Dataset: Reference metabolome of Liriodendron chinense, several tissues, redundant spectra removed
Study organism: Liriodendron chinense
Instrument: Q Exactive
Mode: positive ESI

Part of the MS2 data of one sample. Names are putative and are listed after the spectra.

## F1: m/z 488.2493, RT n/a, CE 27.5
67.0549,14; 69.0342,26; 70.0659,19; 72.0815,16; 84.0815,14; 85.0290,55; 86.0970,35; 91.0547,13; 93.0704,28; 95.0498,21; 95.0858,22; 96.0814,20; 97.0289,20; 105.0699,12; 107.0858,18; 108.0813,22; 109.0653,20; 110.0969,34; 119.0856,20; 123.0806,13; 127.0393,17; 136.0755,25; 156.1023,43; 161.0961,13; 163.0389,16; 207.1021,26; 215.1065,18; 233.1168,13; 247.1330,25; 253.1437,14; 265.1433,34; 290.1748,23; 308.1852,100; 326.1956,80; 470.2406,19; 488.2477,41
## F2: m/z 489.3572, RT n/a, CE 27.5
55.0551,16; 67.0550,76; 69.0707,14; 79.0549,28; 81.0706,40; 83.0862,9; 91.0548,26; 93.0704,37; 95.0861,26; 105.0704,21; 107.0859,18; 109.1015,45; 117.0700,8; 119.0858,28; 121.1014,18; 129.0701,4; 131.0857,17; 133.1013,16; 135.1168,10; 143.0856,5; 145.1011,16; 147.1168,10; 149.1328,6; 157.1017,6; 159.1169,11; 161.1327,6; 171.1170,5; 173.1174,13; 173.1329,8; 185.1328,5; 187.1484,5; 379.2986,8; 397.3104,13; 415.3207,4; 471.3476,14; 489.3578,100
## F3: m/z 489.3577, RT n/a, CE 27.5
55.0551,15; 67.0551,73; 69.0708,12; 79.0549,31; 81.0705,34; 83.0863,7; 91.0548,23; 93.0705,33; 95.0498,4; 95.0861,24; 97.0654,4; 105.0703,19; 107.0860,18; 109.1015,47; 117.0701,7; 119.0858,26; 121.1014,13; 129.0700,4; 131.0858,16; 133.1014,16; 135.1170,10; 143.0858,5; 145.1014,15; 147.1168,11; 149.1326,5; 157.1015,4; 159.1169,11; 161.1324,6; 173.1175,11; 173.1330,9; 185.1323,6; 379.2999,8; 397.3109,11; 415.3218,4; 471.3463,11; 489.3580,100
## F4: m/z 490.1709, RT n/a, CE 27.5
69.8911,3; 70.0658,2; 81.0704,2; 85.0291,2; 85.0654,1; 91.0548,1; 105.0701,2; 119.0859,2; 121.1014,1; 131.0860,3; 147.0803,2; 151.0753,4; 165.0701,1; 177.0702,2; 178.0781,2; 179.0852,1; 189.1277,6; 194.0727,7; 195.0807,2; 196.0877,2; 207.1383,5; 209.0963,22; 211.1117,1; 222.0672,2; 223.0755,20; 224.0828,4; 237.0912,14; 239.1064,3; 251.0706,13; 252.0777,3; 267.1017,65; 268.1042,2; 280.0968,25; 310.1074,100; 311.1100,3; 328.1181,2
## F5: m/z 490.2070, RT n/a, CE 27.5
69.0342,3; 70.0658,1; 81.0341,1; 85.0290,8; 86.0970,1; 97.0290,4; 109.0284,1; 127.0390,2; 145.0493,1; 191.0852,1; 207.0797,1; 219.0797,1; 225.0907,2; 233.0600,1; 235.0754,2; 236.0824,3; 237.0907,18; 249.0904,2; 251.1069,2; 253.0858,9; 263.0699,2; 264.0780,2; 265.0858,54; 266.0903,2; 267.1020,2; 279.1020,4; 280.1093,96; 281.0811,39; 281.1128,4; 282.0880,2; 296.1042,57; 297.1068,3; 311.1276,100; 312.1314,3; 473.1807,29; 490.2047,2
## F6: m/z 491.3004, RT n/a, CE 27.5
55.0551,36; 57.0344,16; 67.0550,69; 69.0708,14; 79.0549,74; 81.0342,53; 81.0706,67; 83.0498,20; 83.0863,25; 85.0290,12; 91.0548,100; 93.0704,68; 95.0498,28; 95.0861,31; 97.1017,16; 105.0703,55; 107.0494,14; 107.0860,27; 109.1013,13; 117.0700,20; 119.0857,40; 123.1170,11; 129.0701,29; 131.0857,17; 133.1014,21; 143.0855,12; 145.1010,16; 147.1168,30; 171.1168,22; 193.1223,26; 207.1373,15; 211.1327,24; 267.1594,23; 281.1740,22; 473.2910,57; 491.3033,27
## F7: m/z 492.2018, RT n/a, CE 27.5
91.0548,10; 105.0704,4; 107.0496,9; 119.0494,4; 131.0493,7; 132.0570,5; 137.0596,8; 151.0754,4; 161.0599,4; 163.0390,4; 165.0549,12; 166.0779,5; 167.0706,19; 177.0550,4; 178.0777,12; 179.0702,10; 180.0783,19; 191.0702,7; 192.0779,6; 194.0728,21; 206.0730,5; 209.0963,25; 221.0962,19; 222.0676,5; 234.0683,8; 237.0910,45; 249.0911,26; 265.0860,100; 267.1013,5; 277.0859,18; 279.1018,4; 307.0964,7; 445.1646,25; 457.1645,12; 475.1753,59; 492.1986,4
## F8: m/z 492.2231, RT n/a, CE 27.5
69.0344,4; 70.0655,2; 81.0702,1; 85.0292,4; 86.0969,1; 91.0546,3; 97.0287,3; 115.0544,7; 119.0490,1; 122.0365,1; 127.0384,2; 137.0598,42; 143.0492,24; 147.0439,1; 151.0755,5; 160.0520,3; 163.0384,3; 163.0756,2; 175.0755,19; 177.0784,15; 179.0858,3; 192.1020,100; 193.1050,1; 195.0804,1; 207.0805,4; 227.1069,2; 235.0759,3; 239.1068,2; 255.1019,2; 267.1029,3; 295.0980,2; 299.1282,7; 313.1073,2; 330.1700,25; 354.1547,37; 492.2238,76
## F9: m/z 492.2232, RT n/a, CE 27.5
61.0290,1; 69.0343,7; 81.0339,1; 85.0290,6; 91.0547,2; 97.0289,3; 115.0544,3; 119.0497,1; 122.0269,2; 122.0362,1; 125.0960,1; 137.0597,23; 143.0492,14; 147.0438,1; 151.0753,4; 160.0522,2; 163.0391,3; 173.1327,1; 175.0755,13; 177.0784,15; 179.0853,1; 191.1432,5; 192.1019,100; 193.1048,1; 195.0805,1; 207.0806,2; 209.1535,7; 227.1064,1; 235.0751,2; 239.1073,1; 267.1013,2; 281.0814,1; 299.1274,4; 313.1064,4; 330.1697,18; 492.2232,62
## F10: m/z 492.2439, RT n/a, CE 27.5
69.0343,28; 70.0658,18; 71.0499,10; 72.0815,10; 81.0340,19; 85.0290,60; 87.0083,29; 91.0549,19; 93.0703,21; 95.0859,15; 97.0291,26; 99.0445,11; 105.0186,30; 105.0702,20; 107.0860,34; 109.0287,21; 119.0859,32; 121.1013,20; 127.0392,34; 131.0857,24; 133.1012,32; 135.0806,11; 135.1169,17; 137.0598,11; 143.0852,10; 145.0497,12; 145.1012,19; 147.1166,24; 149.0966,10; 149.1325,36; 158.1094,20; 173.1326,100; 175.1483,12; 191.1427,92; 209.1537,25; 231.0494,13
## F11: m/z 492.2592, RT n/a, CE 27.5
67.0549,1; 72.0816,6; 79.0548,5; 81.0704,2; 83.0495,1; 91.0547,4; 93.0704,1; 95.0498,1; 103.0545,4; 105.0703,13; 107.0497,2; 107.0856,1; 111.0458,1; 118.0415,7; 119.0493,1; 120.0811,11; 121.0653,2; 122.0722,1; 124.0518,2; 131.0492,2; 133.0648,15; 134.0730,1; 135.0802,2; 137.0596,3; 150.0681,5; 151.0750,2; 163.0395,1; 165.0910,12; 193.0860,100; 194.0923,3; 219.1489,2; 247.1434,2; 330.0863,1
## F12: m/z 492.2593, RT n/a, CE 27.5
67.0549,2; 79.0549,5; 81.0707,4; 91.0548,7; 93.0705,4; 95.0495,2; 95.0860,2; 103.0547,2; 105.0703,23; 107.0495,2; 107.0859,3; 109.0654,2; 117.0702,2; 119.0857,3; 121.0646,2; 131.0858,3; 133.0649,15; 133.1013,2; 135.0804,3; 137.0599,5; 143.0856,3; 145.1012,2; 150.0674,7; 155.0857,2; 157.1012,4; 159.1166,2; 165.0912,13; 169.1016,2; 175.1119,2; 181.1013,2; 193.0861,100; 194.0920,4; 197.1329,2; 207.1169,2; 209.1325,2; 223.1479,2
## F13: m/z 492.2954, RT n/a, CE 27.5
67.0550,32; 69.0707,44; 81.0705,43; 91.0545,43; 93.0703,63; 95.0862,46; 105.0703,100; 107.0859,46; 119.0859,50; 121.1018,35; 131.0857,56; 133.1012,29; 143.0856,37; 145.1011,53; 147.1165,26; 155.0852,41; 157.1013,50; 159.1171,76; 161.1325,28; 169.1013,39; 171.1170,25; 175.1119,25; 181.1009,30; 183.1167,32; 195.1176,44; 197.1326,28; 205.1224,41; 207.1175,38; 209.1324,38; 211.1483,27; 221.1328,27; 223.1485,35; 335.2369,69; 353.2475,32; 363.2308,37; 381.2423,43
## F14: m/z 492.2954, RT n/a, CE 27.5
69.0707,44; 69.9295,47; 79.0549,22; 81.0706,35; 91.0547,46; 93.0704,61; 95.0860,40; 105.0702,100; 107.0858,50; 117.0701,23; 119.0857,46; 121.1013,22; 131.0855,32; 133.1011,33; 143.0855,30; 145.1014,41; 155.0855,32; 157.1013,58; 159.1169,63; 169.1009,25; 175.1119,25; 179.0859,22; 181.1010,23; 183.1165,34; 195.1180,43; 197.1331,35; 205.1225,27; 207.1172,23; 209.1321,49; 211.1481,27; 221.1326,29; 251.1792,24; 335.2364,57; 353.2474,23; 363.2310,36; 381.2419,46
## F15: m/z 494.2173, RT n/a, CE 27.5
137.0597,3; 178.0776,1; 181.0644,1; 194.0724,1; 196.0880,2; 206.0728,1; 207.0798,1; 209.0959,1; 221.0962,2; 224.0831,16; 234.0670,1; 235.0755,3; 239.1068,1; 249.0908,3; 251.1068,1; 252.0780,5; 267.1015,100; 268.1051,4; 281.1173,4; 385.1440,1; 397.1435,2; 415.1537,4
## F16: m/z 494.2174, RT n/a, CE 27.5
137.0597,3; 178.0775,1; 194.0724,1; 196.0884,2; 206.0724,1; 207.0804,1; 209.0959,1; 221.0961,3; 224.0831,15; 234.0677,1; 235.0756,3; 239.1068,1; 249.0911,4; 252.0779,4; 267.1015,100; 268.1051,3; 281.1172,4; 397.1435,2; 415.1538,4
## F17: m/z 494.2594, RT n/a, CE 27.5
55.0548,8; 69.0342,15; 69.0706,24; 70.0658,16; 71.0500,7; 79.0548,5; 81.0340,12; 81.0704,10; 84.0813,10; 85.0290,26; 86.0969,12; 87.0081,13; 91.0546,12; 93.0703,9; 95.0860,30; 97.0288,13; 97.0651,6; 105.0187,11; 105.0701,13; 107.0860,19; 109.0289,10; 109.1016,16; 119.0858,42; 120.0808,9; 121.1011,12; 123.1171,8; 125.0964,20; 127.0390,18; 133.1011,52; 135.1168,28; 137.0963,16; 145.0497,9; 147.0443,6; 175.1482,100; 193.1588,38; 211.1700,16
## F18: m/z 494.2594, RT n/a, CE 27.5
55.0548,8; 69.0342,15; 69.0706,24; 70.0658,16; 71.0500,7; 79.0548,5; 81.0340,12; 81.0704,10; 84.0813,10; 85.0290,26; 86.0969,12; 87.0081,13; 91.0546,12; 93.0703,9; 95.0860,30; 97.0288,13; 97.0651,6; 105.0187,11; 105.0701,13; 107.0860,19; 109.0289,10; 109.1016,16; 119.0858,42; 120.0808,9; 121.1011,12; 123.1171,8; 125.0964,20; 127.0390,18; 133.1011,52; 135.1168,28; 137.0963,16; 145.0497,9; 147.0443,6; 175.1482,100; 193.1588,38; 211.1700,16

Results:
F1 (488.2493): Ion formula C23H38NO10+; adduct and structure open.
Fragment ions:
  67.0549: C5H7+
  69.0342: C4H5O+
  70.0659: C4H8N+
  72.0815: C4H10N+
  84.0815: C5H10N+
  85.0290: C4H5O2+
  86.0970: C5H12N+
  91.0547: C7H7+
  93.0704: C7H9+
  95.0498: C6H7O+
  95.0858: C7H11+
  96.0814: C6H10N+
  97.0289: C5H5O2+
  105.0699: C8H9+
  107.0858: C8H11+
  108.0813: C7H10N+
  109.0653: C7H9O+
  110.0969: C7H12N+
  119.0856: C9H11+
  123.0806: C8H11O+
  127.0393: C6H7O3+
  136.0755: C8H10NO+
  156.1023: C8H14NO2+
  161.0961: C11H13O+
  163.0389: C9H7O3+
  207.1021: C12H15O3+
  215.1065: C14H15O2+
  233.1168: C14H17O3+
  247.1330: C15H19O3+
  253.1437: C14H21O4+
  265.1433: C15H21O4+
  290.1748: C17H24NO3+
  308.1852: C17H26NO4+
  326.1956: C17H28NO5+
  488.2477: C23H38NO10+ (precursor)
F2 (489.3572): Ion formula C30H49O5+; adduct and structure open.
Fragment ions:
  55.0551: C4H7+
  67.0550: C5H7+
  69.0707: C5H9+
  79.0549: C6H7+
  81.0706: C6H9+
  83.0862: C6H11+
  91.0548: C7H7+
  93.0704: C7H9+
  95.0861: C7H11+
  105.0704: C8H9+
  107.0859: C8H11+
  109.1015: C8H13+
  117.0700: C9H9+
  119.0858: C9H11+
  121.1014: C9H13+
  129.0701: C10H9+
  131.0857: C10H11+
  133.1013: C10H13+
  135.1168: C10H15+
  143.0856: C11H11+
  145.1011: C11H13+
  147.1168: C11H15+
  149.1328: C11H17+
  157.1017: C12H13+
  159.1169: C12H15+
  161.1327: C12H17+
  171.1170: C13H15+
  173.1174: C9H17O3+
  173.1329: C13H17+
  185.1328: C14H17+
  187.1484: C14H19+
  397.3104: C27H41O2+ (C3H8O3 lost)
  415.3207: C27H43O3+ (C3H6O2 lost)
  471.3476: C30H47O4+ (H2O lost)
  489.3578: C30H49O5+ (precursor)
F3 (489.3577): Ion formula C30H49O5+; adduct and structure open.
Fragment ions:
  55.0551: C4H7+
  67.0551: C5H7+
  69.0708: C5H9+
  79.0549: C6H7+
  81.0705: C6H9+
  83.0863: C6H11+
  91.0548: C7H7+
  93.0705: C7H9+
  95.0498: C6H7O+
  95.0861: C7H11+
  97.0654: C6H9O+
  105.0703: C8H9+
  107.0860: C8H11+
  109.1015: C8H13+
  117.0701: C9H9+
  119.0858: C9H11+
  121.1014: C9H13+
  129.0700: C10H9+
  131.0858: C10H11+
  133.1014: C10H13+
  135.1170: C10H15+
  143.0858: C11H11+
  145.1014: C11H13+
  147.1168: C11H15+
  149.1326: C11H17+
  157.1015: C12H13+
  159.1169: C12H15+
  161.1324: C12H17+
  173.1175: C9H17O3+
  173.1330: C13H17+
  185.1323: C14H17+
  379.2999: C27H39O+
  397.3109: C27H41O2+ (C3H8O3 lost)
  415.3218: C27H43O3+ (C3H6O2 lost)
  471.3463: C30H47O4+ (H2O lost)
  489.3580: C30H49O5+ (precursor)
F4 (490.1709): Tentative composition C24H28NO10+.
Fragment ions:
  189.1277: C13H17O+
  207.1383: C13H19O2+
  209.0963: C15H13O+
  223.0755: C15H11O2+
  237.0912: C16H13O2+
  251.0706: C16H11O3+
  267.1017: C17H15O3+
  280.0968: C17H14NO3+
  310.1074: C18H16NO4+
F5 (490.2070): Ion formula C25H32NO9+; adduct and structure open.
Fragment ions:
  85.0290: C4H5O2+
  97.0290: C5H5O2+
  237.0907: C16H13O2+
  253.0858: C16H13O3+
  265.0858: C17H13O3+
  279.1020: C18H15O3+
  280.1093: C18H16O3+•
  281.0811: C17H13O4+
  296.1042: C18H16O4+•
  311.1276: C19H19O4+
  473.1807: C25H29O9+ (NH3 lost)
  490.2047: C25H32NO9+ (precursor)
F6 (491.3004): Ion formula C28H43O7+; adduct and structure open.
Fragment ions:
  55.0551: C4H7+
  57.0344: C3H5O+
  67.0550: C5H7+
  69.0708: C5H9+
  79.0549: C6H7+
  81.0342: C5H5O+
  81.0706: C6H9+
  83.0498: C5H7O+
  83.0863: C6H11+
  85.0290: C4H5O2+
  91.0548: C7H7+
  93.0704: C7H9+
  95.0498: C6H7O+
  95.0861: C7H11+
  97.1017: C7H13+
  105.0703: C8H9+
  107.0494: C7H7O+
  107.0860: C8H11+
  109.1013: C8H13+
  117.0700: C9H9+
  119.0857: C9H11+
  123.1170: C9H15+
  129.0701: C10H9+
  131.0857: C10H11+
  133.1014: C10H13+
  143.0855: C11H11+
  145.1010: C11H13+
  147.1168: C11H15+
  171.1168: C13H15+
  193.1223: C12H17O2+
  207.1373: C13H19O2+
  211.1327: C12H19O3+
  267.1594: C15H23O4+
  473.2910: C28H41O6+ (H2O lost)
  491.3033: C28H43O7+ (precursor)
F7 (492.2018): Tentative composition C28H30NO7+.
Fragment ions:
  91.0548: C7H7+
  107.0496: C7H7O+
  119.0494: C8H7O+
  131.0493: C9H7O+
  137.0596: C8H9O2+
  151.0754: C9H11O2+
  163.0390: C9H7O3+
  165.0549: C9H9O3+
  167.0706: C9H11O3+
  177.0550: C10H9O3+
  178.0777: C14H10+•
  179.0702: C10H11O3+
  180.0783: C10H12O3+•
  191.0702: C11H11O3+
  194.0728: C14H10O+•
  209.0963: C15H13O+
  221.0962: C16H13O+
  237.0910: C16H13O2+
  249.0911: C17H13O2+
  265.0860: C17H13O3+
  267.1013: C17H15O3+
  277.0859: C18H13O3+
  307.0964: C19H15O4+
  445.1646: C27H25O6+ (CH5NO lost)
  457.1645: C28H25O6+ (H2O + NH3 lost)
  475.1753: C28H27O7+ (NH3 lost)
  492.1986: C28H30NO7+ (precursor)
F8 (492.2231): Likely formula C25H33NO9 ([M+H]+, ion C25H34NO9+).
Fragment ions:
  85.0292: C4H5O2+
  115.0544: C9H7+
  137.0598: C8H9O2+
  143.0492: C10H7O+
  151.0755: C9H11O2+
  175.0755: C11H11O2+
  177.0784: C10H11NO2+•
  192.1020: C11H14NO2+
  207.0805: C15H11O+
  299.1282: C18H19O4+
  330.1700: C19H24NO4+
  354.1547: C17H24NO7+
  492.2238: C25H34NO9+ (precursor)
F9 (492.2232): Likely formula C25H33NO9 ([M+H]+, ion C25H34NO9+).
Fragment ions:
  69.0343: C4H5O+
  85.0290: C4H5O2+
  137.0597: C8H9O2+
  143.0492: C10H7O+
  151.0753: C9H11O2+
  175.0755: C11H11O2+
  177.0784: C10H11NO2+•
  191.1432: C13H19O+
  192.1019: C11H14NO2+
  209.1535: C13H21O2+
  299.1274: C18H19O4+
  313.1064: C18H17O5+
  330.1697: C19H24NO4+
  492.2232: C25H34NO9+ (precursor)
F10 (492.2439): Likely formula C22H34O11 ([M+NH4]+, ion C22H38NO11+).
Fragment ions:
  69.0343: C4H5O+
  71.0499: C4H7O+
  81.0340: C5H5O+
  85.0290: C4H5O2+
  87.0083: C3H3O3+
  91.0549: C7H7+
  93.0703: C7H9+
  95.0859: C7H11+
  97.0291: C5H5O2+
  99.0445: C5H7O2+
  105.0186: C3H5O4+
  105.0702: C8H9+
  107.0860: C8H11+
  109.0287: C6H5O2+
  119.0859: C9H11+
  121.1013: C9H13+
  127.0392: C6H7O3+
  131.0857: C10H11+
  133.1012: C10H13+
  135.0806: C9H11O+
  135.1169: C10H15+
  137.0598: C8H9O2+
  143.0852: C11H11+
  145.0497: C6H9O4+
  145.1012: C11H13+
  147.1166: C11H15+
  149.0966: C10H13O+
  149.1325: C11H17+
  158.1094: C12H14+•
  173.1326: C13H17+
  175.1483: C13H19+
  191.1427: C13H19O+
  209.1537: C13H21O2+
  231.0494: C9H11O7+
F11 (492.2592): Ion formula C26H38NO8+; adduct and structure open.
Fragment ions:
  79.0548: C6H7+
  105.0703: C8H9+
  133.0648: C9H9O+
  165.0910: C10H13O2+
  193.0860: C11H13O3+
F12 (492.2593): Likely formula C26H34O8 ([M+NH4]+, ion C26H38NO8+). Likely class: Benzene and substituted derivatives.
Fragment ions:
  79.0549: C6H7+
  91.0548: C7H7+
  93.0705: C7H9+
  105.0703: C8H9+
  133.0649: C9H9O+
  137.0599: C8H9O2+
  165.0912: C10H13O2+
  193.0861: C11H13O3+
F13 (492.2954): Ion formula C27H42NO7+; adduct and structure open.
Fragment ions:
  67.0550: C5H7+
  69.0707: C5H9+
  81.0705: C6H9+
  91.0545: C7H7+
  93.0703: C7H9+
  95.0862: C7H11+
  105.0703: C8H9+
  107.0859: C8H11+
  119.0859: C9H11+
  121.1018: C9H13+
  131.0857: C10H11+
  133.1012: C10H13+
  143.0856: C11H11+
  145.1011: C11H13+
  147.1165: C11H15+
  155.0852: C12H11+
  157.1013: C12H13+
  159.1171: C12H15+
  161.1325: C12H17+
  169.1013: C13H13+
  171.1170: C13H15+
  175.1119: C12H15O+
  181.1009: C14H13+
  183.1167: C14H15+
  195.1176: C15H15+
  197.1326: C15H17+
  205.1224: C13H17O2+
  207.1175: C16H15+
  209.1324: C16H17+
  211.1483: C16H19+
  221.1328: C17H17+
  223.1485: C17H19+
  335.2369: C24H31O+
  353.2475: C24H33O2+
  381.2423: C25H33O3+
F14 (492.2954): Ion formula C27H42NO7+; adduct and structure open.
Fragment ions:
  69.0707: C5H9+
  79.0549: C6H7+
  81.0706: C6H9+
  91.0547: C7H7+
  93.0704: C7H9+
  95.0860: C7H11+
  105.0702: C8H9+
  107.0858: C8H11+
  117.0701: C9H9+
  119.0857: C9H11+
  121.1013: C9H13+
  131.0855: C10H11+
  133.1011: C10H13+
  143.0855: C11H11+
  145.1014: C11H13+
  155.0855: C12H11+
  157.1013: C12H13+
  159.1169: C12H15+
  169.1009: C13H13+
  175.1119: C12H15O+
  179.0859: C14H11+
  181.1010: C14H13+
  183.1165: C14H15+
  195.1180: C15H15+
  197.1331: C15H17+
  205.1225: C13H17O2+
  207.1172: C16H15+
  209.1321: C16H17+
  211.1481: C16H19+
  221.1326: C17H17+
  251.1792: C19H23+
  335.2364: C24H31O+
  353.2474: C24H33O2+
  381.2419: C25H33O3+
F15 (494.2173): Tentative composition C28H32NO7+.
Fragment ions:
  224.0831: C15H12O2+•
  267.1015: C17H15O3+
F16 (494.2174): Tentative composition C28H32NO7+.
Fragment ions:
  224.0831: C15H12O2+•
  267.1015: C17H15O3+
  281.1172: C18H17O3+
  415.1538: C26H23O5+ (C2H9NO2 lost)
F17 (494.2594): Likely formula C22H36O11 ([M+NH4]+, ion C22H40NO11+).
Fragment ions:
  55.0548: C4H7+
  69.0342: C4H5O+
  69.0706: C5H9+
  71.0500: C4H7O+
  79.0548: C6H7+
  81.0340: C5H5O+
  81.0704: C6H9+
  85.0290: C4H5O2+
  87.0081: C3H3O3+
  91.0546: C7H7+
  93.0703: C7H9+
  95.0860: C7H11+
  97.0288: C5H5O2+
  97.0651: C6H9O+
  105.0187: C3H5O4+
  105.0701: C8H9+
  107.0860: C8H11+
  109.0289: C6H5O2+
  109.1016: C8H13+
  119.0858: C9H11+
  121.1011: C9H13+
  123.1171: C9H15+
  125.0964: C8H13O+
  127.0390: C6H7O3+
  133.1011: C10H13+
  135.1168: C10H15+
  137.0963: C9H13O+
  145.0497: C6H9O4+
  147.0443: C9H7O2+
  175.1482: C13H19+
  193.1588: C13H21O+
  211.1700: C13H23O2+
F18 (494.2594): Likely formula C22H36O11 ([M+NH4]+, ion C22H40NO11+).
Fragment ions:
  55.0548: C4H7+
  69.0342: C4H5O+
  69.0706: C5H9+
  71.0500: C4H7O+
  79.0548: C6H7+
  81.0340: C5H5O+
  81.0704: C6H9+
  85.0290: C4H5O2+
  87.0081: C3H3O3+
  91.0546: C7H7+
  93.0703: C7H9+
  95.0860: C7H11+
  97.0288: C5H5O2+
  97.0651: C6H9O+
  105.0187: C3H5O4+
  105.0701: C8H9+
  107.0860: C8H11+
  109.0289: C6H5O2+
  109.1016: C8H13+
  119.0858: C9H11+
  121.1011: C9H13+
  123.1171: C9H15+
  125.0964: C8H13O+
  127.0390: C6H7O3+
  133.1011: C10H13+
  135.1168: C10H15+
  137.0963: C9H13O+
  145.0497: C6H9O4+
  147.0443: C9H7O2+
  175.1482: C13H19+
  193.1588: C13H21O+
  211.1700: C13H23O2+
